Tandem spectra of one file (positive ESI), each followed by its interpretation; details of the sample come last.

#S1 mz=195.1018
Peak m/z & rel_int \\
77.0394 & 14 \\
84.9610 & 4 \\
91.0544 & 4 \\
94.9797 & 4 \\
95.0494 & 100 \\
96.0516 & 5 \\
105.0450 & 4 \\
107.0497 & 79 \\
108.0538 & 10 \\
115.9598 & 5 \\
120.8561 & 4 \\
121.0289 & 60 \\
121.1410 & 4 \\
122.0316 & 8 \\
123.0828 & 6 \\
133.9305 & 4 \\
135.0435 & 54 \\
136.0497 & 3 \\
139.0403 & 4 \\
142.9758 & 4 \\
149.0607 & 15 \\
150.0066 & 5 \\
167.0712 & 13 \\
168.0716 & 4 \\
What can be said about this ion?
C11H15O3+; most likely C11H14O3 as [M+H]+. No structure assigned. Elutes at 331 s.
Fragment ions: m/z 77.0394 C6H5+ (loss of C5H10O3) | m/z 95.0494 C6H7O+ (loss of C5H8O2) | m/z 107.0497 C7H7O+ (loss of C4H8O2) | m/z 121.0289 C7H5O2+ (loss of C4H10O) | m/z 135.0435 C8H7O2+ (loss of C3H8O) | m/z 167.0712 C9H11O3+ (loss of C2H4)
Ranked candidates for C11H14O3 [M+H]+: Ethyl 4-ethoxybenzoate, CCOC(=O)c1ccc(OCC)cc1, p=0.17 | 1-(4-ethoxyphenyl)-2-methoxyethanone, CCOc1ccc(C(=O)COC)cc1, p=0.03 | not listed, p=0.80

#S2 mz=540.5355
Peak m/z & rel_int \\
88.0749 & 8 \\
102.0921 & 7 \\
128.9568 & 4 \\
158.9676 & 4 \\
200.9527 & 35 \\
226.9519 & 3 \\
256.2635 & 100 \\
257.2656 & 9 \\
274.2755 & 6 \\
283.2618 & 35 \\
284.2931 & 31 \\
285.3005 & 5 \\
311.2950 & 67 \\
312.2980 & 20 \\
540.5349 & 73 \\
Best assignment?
The ion is C34H70NO3+. Elutes at 413 s.
Fragment ions: m/z 88.0749 C4H10NO+ | m/z 102.0921 C5H12NO+ | m/z 256.2635 C16H34NO+ | m/z 274.2755 C16H36NO2+ | m/z 283.2618 C18H35O2+ | m/z 284.2931 C18H38NO+ | m/z 311.2950 C20H39O2+ | m/z 540.5349 precursor

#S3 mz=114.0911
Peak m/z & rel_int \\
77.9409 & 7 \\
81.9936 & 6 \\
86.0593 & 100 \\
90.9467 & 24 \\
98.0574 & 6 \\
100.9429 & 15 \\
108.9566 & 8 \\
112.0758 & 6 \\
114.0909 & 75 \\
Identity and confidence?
The ion is C6H12NO+. Elutes at 137 s.
Fragment ions: m/z 86.0593 C4H8NO+ (loss of C2H4) | m/z 114.0909 precursor

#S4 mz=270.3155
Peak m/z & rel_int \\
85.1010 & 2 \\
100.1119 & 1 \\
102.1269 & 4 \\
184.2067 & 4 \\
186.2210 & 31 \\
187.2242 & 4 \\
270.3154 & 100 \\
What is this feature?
The ion is C18H40N+. Elutes at 325 s.
Fragment ions: m/z 85.1010 C6H13+ (loss of C12H27N) | m/z 102.1269 C6H16N+ (loss of C12H24) | m/z 184.2067 C12H26N+ (loss of C6H14) | m/z 186.2210 C12H28N+ (loss of C6H12) | m/z 270.3154 precursor

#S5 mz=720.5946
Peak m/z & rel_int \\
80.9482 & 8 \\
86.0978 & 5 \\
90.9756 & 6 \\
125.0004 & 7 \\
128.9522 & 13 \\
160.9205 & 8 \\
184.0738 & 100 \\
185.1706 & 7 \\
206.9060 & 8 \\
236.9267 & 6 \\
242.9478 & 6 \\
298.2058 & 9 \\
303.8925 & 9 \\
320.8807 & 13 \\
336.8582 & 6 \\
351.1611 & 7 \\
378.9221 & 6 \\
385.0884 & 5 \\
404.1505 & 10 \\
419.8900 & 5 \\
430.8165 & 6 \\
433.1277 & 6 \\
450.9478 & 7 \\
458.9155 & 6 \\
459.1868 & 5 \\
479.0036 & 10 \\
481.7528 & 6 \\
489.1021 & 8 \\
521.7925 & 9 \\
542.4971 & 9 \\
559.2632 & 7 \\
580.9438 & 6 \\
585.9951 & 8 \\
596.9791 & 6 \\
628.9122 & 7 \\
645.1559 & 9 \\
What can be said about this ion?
Level 3: PC O-32:0 | C40H82NO7P | [M+H]+. Elutes at 360 s.
Fragment ions: m/z 125.0004 C2H6O4P+ | m/z 184.0738 C5H15NO4P+

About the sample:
MS platform: maXis
This injection: run type: blank; method: polar C18 reverse phase, positive ESI, maXis Q-ToF
Dataset: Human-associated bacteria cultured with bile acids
